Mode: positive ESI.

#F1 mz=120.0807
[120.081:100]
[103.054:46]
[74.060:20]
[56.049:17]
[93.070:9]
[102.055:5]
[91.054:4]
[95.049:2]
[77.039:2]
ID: Composition C8H10N+; not identified further. Possibly formed in the source. Confidence 1.00. tR 0.7 min. Energy setting: 50.
Peak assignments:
56.049 = C3H6N+ loss of C5H4
77.039 = C6H5+ loss of C2H5N
91.054 = C7H7+ loss of CH3N
93.070 = C7H9+ loss of HCN
103.054 = C8H7+ loss of NH3
120.081 = C8H10N+ precursor

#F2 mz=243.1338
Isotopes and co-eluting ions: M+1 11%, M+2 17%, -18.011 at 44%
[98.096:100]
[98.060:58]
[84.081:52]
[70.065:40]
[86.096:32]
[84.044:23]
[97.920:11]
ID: Composition C11H19N2O4+; not identified further. Confidence 0.99. tR 0.7 min. Energy setting: 50.
Peak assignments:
70.065 = C4H8N+
84.044 = C4H6NO+
84.081 = C5H10N+
86.096 = C5H12N+
98.060 = C5H8NO+
98.096 = C6H12N+

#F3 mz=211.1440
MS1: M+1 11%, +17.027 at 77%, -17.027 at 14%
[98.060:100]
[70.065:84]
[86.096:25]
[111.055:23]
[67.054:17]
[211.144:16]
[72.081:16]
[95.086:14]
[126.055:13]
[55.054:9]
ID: Composition C11H19N2O2+; not identified further. Class: Carboxylic acids and derivatives. Confidence 1.00. tR 0.7 min. Energy setting: 50.
Peak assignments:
55.054 = C4H7+
67.054 = C5H7+
70.065 = C4H8N+
72.081 = C4H10N+
86.096 = C5H12N+
95.086 = C7H11+
98.060 = C5H8NO+
111.055 = C5H7N2O+
126.055 = C6H8NO2+ loss of C5H11N
211.144 = C11H19N2O2+ precursor

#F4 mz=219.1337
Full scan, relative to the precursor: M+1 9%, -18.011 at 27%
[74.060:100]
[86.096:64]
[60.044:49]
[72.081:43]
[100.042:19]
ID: Composition C9H19N2O4+; not identified further. Class: Carboxylic acids and derivatives. Confidence 1.00. tR 0.7 min. Energy setting: 50.
Peak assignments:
60.044 = C2H6NO+
72.081 = C4H10N+
74.060 = C3H8NO+
86.096 = C5H12N+

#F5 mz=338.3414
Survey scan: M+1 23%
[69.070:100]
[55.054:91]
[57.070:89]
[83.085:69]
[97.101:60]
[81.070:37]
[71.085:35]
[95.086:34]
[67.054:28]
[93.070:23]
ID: C22H43NO, seen as [M+H]+: FA 22:1 amide. Double-bond position and branching are not determined. Compound class: fatty acid amide. tR 0.7 min. Energy setting: 50.
Peak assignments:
55.054 = C4H7+
57.070 = C4H9+
67.054 = C5H7+
69.070 = C5H9+
71.085 = C5H11+
81.070 = C6H9+
83.085 = C6H11+
93.070 = C7H9+
95.086 = C7H11+
97.101 = C7H13+

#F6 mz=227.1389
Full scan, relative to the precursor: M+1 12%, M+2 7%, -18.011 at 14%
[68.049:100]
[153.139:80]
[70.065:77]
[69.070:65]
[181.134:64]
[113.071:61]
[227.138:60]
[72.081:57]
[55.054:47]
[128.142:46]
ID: C11H19N2O3+; most likely C11H18N2O3 as [M+H]+. No structure assigned. Class: Carboxylic acids and derivatives. Confidence 0.79. tR 0.7 min. Energy setting: 50.
Peak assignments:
55.054 = C4H7+
68.049 = C4H6N+
69.070 = C5H9+
70.065 = C4H8N+
72.081 = C4H10N+
113.071 = C5H9N2O+
153.139 = C9H17N2+ loss of C2H2O3
181.134 = C10H17N2O+ loss of CH2O2
227.138 = C11H19N2O3+ precursor

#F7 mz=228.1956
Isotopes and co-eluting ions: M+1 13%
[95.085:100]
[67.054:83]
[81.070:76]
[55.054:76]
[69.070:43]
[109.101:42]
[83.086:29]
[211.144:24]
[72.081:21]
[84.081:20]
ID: C13H26NO2+; most likely C13H25NO2 as [M+H]+. No structure assigned. Confidence 0.91. tR 0.7 min. Energy setting: 50.
Peak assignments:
55.054 = C4H7+
67.054 = C5H7+
69.070 = C5H9+
72.081 = C4H10N+
81.070 = C6H9+
83.086 = C6H11+
84.081 = C5H10N+
95.085 = C7H11+
109.101 = C8H13+
Candidates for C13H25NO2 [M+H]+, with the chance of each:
13-aminotridec-8-enoic acid, NCCCCC=CCCCCCCC(=O)O: 0.29
2-aminotridec-12-enoic acid, C=CCCCCCCCCCC(N)C(=O)O: 0.04
12-oxotridecanamide, CC(=O)CCCCCCCCCCC(N)=O: 0.03
other: 0.64

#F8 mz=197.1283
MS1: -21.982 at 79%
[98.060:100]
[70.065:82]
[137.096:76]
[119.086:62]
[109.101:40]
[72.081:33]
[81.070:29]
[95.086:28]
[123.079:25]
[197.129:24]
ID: Composition C10H17N2O2+; not identified further. Confidence 0.99. tR 0.7 min. Energy setting: 50.
Peak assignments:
70.065 = C4H8N+
72.081 = C4H10N+
81.070 = C6H9+
95.086 = C7H11+
98.060 = C5H8NO+ loss of C5H9NO
109.101 = C8H13+ loss of C2H4N2O2
119.086 = C9H11+ loss of CH6N2O2
123.079 = C8H11O+ loss of C2H6N2O
137.096 = C9H13O+ loss of CH4N2O
197.129 = C10H17N2O2+ precursor

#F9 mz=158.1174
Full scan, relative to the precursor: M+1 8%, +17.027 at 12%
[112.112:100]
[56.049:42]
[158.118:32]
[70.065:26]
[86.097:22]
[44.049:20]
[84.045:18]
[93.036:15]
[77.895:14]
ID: C8H16NO2+; most likely C8H15NO2 as [M+H]+. No structure assigned. Class: Carboxylic acids and derivatives. Confidence 0.83. tR 0.7 min. Energy setting: 50.
Peak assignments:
44.049 = C2H6N+
56.049 = C3H6N+
70.065 = C4H8N+ loss of C4H8O2
84.045 = C4H6NO+ loss of C4H10O
86.097 = C5H12N+ loss of C3H4O2
112.112 = C7H14N+ loss of CH2O2
158.118 = C8H16NO2+ precursor
Candidates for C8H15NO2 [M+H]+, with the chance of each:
2-(ethenylamino)-4-methylpentanoic acid, C=CNC(CC(C)C)C(=O)O: 0.15
2-methyl-4-(2-methylpropyl)-1,3-oxazolidin-5-one, CC(C)CC1NC(C)OC1=O: 0.09
2-(pentylideneamino)propanoic acid, CCCCC=NC(C)C(=O)O: 0.06
C=CNC(C(=O)O)C(C)CC (in silico): 0.05
other: 0.65

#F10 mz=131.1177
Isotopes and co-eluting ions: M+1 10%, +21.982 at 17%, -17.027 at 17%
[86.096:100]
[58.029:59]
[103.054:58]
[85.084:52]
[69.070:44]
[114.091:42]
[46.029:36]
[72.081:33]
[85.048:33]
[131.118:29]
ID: C6H15N2O+; most likely C6H14N2O as [M+H]+. No structure assigned. Class: Carboxylic acids and derivatives. Confidence 0.97. tR 0.7 min. Energy setting: 50.
Peak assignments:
46.029 = CH4NO+ loss of C5H11N
58.029 = C2H4NO+ loss of C4H11N
69.070 = C5H9+ loss of CH6N2O
72.081 = C4H10N+ loss of C2H5NO
86.096 = C5H12N+ loss of CH3NO
114.091 = C6H12NO+ loss of NH3
131.118 = C6H15N2O+ precursor
Candidates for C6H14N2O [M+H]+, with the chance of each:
N-(5-aminopentyl)formamide, NCCCCCNC=O: 0.45
other: 0.55

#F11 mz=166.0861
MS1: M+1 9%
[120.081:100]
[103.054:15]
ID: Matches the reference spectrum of Phenylalanine. Formula C9H11NO2, ion [M+H]+, structure c1(CC(N)C(=O)O)ccccc1. tR 0.7 min. Energy setting: 50.
Peak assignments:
103.054 = C8H7+ loss of CH5NO2
120.081 = C8H10N+ loss of CH2O2

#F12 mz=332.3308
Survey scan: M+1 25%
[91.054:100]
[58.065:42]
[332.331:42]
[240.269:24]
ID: Benzyl-dimethyl-tetradecylammonium, CCCCCCCCCCCCCC[N+](C)(C)Cc1ccccc1 or a close isomer (C23H42N, [M]+). Class: Benzene and substituted derivatives. Confidence 0.97. tR 0.7 min. Energy setting: 50.
Peak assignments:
58.065 = C3H8N+
91.054 = C7H7+
240.269 = C16H34N+ loss of C7H8
332.331 = C23H42N+ precursor
Candidates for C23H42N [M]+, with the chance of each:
Benzyl-dimethyl-tetradecylammonium, CCCCCCCCCCCCCC[N+](C)(C)Cc1ccccc1: 0.97
other: 0.03

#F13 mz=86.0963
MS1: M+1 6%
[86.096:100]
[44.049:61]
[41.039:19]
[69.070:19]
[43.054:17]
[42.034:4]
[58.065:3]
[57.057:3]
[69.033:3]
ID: Composition C5H12N+; not identified further. Possibly formed in the source. Confidence 1.00. tR 0.7 min. Energy setting: 50.
Peak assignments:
41.039 = C3H5+ loss of C2H7N
42.034 = C2H4N+ loss of C3H8
43.054 = C3H7+ loss of C2H5N
44.049 = C2H6N+ loss of C3H6
58.065 = C3H8N+ loss of C2H4
69.070 = C5H9+ loss of NH3
86.096 = C5H12N+ precursor

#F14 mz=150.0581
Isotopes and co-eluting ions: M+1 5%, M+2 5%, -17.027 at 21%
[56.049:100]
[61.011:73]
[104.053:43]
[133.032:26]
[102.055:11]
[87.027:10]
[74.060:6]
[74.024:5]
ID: Putatively Methionine (C5H11NO2S, [M+H]+): CSCCC(N)C(=O)O. Belongs to Organic acids and derivatives / Carboxylic acids and derivatives. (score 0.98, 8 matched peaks). tR 0.7 min. Energy setting: 50.
Peak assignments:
56.049 = C3H6N+ loss of C2H6O2S
61.011 = C2H5S+ loss of C3H7NO2
74.024 = C2H4NO2+ loss of C3H8S
74.060 = C3H8NO+ loss of C2H4OS
87.027 = C4H7S+ loss of CH5NO2
102.055 = C4H8NO2+ loss of CH4S
104.053 = C4H10NS+ loss of CH2O2
133.032 = C5H9O2S+ loss of NH3

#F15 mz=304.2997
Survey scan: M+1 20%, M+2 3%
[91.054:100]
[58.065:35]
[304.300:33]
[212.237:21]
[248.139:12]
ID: Composition C21H38N+; not identified further. Confidence 1.00. tR 0.7 min. Energy setting: 50.
Peak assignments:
58.065 = C3H8N+
91.054 = C7H7+
212.237 = C14H30N+ loss of C7H8
304.300 = C21H38N+ precursor

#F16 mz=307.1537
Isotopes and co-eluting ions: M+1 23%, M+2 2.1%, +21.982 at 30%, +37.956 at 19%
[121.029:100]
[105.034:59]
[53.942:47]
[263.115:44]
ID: Composition C17H23O5+; not identified further. Class: Benzene and substituted derivatives. Confidence 0.91. tR 0.8 min. Energy setting: 50.
Peak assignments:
105.034 = C7H5O+
121.029 = C7H5O2+
Candidates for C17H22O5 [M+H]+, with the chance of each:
4-[6-(2-methylprop-2-enoyloxy)hexoxy]benzoic acid, C=C(C)C(=O)OCCCCCCOc1ccc(C(=O)O)cc1: 0.15
other: 0.85

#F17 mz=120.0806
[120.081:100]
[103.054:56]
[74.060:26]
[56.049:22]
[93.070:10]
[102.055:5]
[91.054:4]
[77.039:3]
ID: Composition C8H10N+; not identified further. Possibly formed in the source. Confidence 1.00. tR 0.8 min. Energy setting: 50.
Peak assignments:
56.049 = C3H6N+ loss of C5H4
77.039 = C6H5+ loss of C2H5N
91.054 = C7H7+ loss of CH3N
93.070 = C7H9+ loss of HCN
103.054 = C8H7+ loss of NH3
120.081 = C8H10N+ precursor

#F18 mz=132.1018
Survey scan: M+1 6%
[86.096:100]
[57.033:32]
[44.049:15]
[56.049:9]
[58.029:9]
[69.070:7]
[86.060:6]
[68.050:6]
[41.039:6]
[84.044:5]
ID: Composition C6H14NO2+; not identified further. Class: Carboxylic acids and derivatives. Confidence 1.00. tR 0.8 min. Energy setting: 50.
Peak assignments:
41.039 = C3H5+ loss of C3H9NO2
44.049 = C2H6N+ loss of C4H8O2
56.049 = C3H6N+ loss of C3H8O2
57.033 = C3H5O+ loss of C3H9NO
58.029 = C2H4NO+ loss of C4H10O
68.050 = C4H6N+ loss of C2H8O2
69.070 = C5H9+ loss of CH5NO2
84.044 = C4H6NO+ loss of C2H8O
86.060 = C4H8NO+ loss of C2H6O
86.096 = C5H12N+ loss of CH2O2

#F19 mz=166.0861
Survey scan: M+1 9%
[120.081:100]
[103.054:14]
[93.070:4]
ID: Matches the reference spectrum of Phenylalanine. Formula C9H11NO2, ion [M+H]+, structure NC(Cc1ccccc1)C(=O)O. Isomers are not excluded. tR 0.8 min. Energy setting: 50.
Peak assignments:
93.070 = C7H9+ loss of C2H3NO2
103.054 = C8H7+ loss of CH5NO2
120.081 = C8H10N+ loss of CH2O2

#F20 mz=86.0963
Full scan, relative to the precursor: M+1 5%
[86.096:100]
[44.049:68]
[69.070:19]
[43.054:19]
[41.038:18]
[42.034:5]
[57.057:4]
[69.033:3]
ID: Composition C5H12N+; not identified further. Possibly formed in the source. Confidence 1.00. tR 0.8 min. Energy setting: 50.
Peak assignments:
41.038 = C3H5+ loss of C2H7N
42.034 = C2H4N+ loss of C3H8
43.054 = C3H7+ loss of C2H5N
44.049 = C2H6N+ loss of C3H6
69.070 = C5H9+ loss of NH3
86.096 = C5H12N+ precursor

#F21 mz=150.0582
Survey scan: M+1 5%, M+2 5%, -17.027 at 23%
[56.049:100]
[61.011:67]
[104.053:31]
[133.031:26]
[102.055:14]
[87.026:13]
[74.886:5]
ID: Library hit: Methionine; C5H11NO2S; [M+H]+; CSCCC(N)C(=O)O. Belongs to Organic acids and derivatives > Carboxylic acids and derivatives. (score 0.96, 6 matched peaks). tR 0.8 min. Energy setting: 50.
Peak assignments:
56.049 = C3H6N+ loss of C2H6O2S
61.011 = C2H5S+ loss of C3H7NO2
87.026 = C4H7S+ loss of CH5NO2
102.055 = C4H8NO2+ loss of CH4S
104.053 = C4H10NS+ loss of CH2O2
133.031 = C5H9O2S+ loss of NH3

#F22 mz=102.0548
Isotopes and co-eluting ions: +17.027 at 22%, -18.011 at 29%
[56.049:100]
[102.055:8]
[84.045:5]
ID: Composition C4H8NO2+; not identified further. Class: Carboxylic acids and derivatives. Possibly formed in the source. Confidence 1.00. tR 0.8 min. Energy setting: 50.
Peak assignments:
56.049 = C3H6N+ loss of CH2O2
84.045 = C4H6NO+ loss of H2O
102.055 = C4H8NO2+ precursor

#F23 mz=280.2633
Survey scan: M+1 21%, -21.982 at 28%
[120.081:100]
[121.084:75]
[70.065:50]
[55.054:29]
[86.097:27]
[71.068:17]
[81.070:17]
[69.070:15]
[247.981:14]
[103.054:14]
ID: Composition C18H34NO+; not identified further. Confidence 0.93. tR 0.8 min. Energy setting: 50.
Peak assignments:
55.054 = C4H7+
69.070 = C5H9+
70.065 = C4H8N+
81.070 = C6H9+
86.097 = C5H12N+
103.054 = C8H7+
120.081 = C8H10N+

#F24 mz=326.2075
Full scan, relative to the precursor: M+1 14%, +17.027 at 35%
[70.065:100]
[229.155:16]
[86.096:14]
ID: C16H28N3O4+; most likely C16H27N3O4 as [M+H]+. No structure assigned. Confidence 0.99. tR 0.9 min. Energy setting: 50.
Peak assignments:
70.065 = C4H8N+
86.096 = C5H12N+
229.155 = C11H21N2O3+ loss of C5H7NO
Candidates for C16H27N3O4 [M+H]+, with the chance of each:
Pro-Ile-Pro, CCC(C)C(NC(=O)C1CCCN1)C(=O)N1CCCC1C(=O)O: 0.15
Ile-Pro-Pro, CCC(C)C(N)C(=O)N1CCCC1C(=O)N1CCCC1C(=O)O: 0.08
Pro-Leu-Pro, CC(C)CC(NC(=O)C1CCCN1)C(=O)N1CCCC1C(=O)O: 0.07
other: 0.70

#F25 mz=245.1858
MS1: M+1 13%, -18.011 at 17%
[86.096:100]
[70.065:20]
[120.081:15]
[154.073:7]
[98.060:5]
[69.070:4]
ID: Composition C12H25N2O3+; not identified further. Class: Carboxylic acids and derivatives. Confidence 1.00. tR 0.9 min. Energy setting: 50.
Peak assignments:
69.070 = C5H9+
70.065 = C4H8N+
86.096 = C5H12N+
98.060 = C5H8NO+
120.081 = C8H10N+

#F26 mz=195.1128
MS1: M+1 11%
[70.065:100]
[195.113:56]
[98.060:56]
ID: Composition C10H15N2O2+; not identified further. Confidence 1.00. tR 0.9 min. Energy setting: 50.
Peak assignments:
70.065 = C4H8N+
98.060 = C5H8NO+ loss of C5H7NO
195.113 = C10H15N2O2+ precursor

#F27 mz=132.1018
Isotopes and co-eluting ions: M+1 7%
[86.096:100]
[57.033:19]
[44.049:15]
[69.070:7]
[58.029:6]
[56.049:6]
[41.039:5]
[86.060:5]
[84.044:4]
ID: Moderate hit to Leucine, CC(C)CC(N)C(=O)O; C6H13NO2 as [M+H]+. The formula is firmer than the structure. The isomer Norleucine (CCCCC(N)C(=O)O) fits about as well. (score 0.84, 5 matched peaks). tR 0.9 min. Energy setting: 50.
Peak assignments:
41.039 = C3H5+ loss of C3H9NO2
44.049 = C2H6N+ loss of C4H8O2
69.070 = C5H9+ loss of CH5NO2
86.096 = C5H12N+ loss of CH2O2

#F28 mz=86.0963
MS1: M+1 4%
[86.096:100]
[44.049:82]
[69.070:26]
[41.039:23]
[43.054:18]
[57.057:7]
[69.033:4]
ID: Composition C5H12N+; not identified further. Possibly formed in the source. Confidence 1.00. tR 0.9 min. Energy setting: 50.
Peak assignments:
41.039 = C3H5+ loss of C2H7N
43.054 = C3H7+ loss of C2H5N
44.049 = C2H6N+ loss of C3H6
69.070 = C5H9+ loss of NH3
86.096 = C5H12N+ precursor

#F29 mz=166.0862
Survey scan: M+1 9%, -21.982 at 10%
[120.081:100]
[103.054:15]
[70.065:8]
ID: Level 2: Phenylalanine | C9H11NO2 | [M+H]+ | NC(Cc1ccccc1)C(=O)O. Class: Carboxylic acids and derivatives. tR 0.9 min. Energy setting: 50.
Peak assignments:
103.054 = C8H7+ loss of CH5NO2
120.081 = C8H10N+ loss of CH2O2

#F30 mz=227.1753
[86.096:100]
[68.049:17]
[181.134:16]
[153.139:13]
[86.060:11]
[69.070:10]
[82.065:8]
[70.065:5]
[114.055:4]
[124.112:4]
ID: Composition C12H23N2O2+; not identified further. Class: Carboxylic acids and derivatives. Confidence 0.99. tR 0.9 min. Energy setting: 50.
Peak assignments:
68.049 = C4H6N+
69.070 = C5H9+
70.065 = C4H8N+
82.065 = C5H8N+
86.060 = C4H8NO+
86.096 = C5H12N+
114.055 = C5H8NO2+
124.112 = C8H14N+
153.139 = C9H17N2+ loss of C3H6O2
181.134 = C10H17N2O+ loss of C2H6O

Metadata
Species: Escherichia coli
Instrument: Thermo Orbitrap Exploris 240
Sample: material: culture supernatant; strain: clinical isolate; treatment: untreated growth control; time: 2 h
Data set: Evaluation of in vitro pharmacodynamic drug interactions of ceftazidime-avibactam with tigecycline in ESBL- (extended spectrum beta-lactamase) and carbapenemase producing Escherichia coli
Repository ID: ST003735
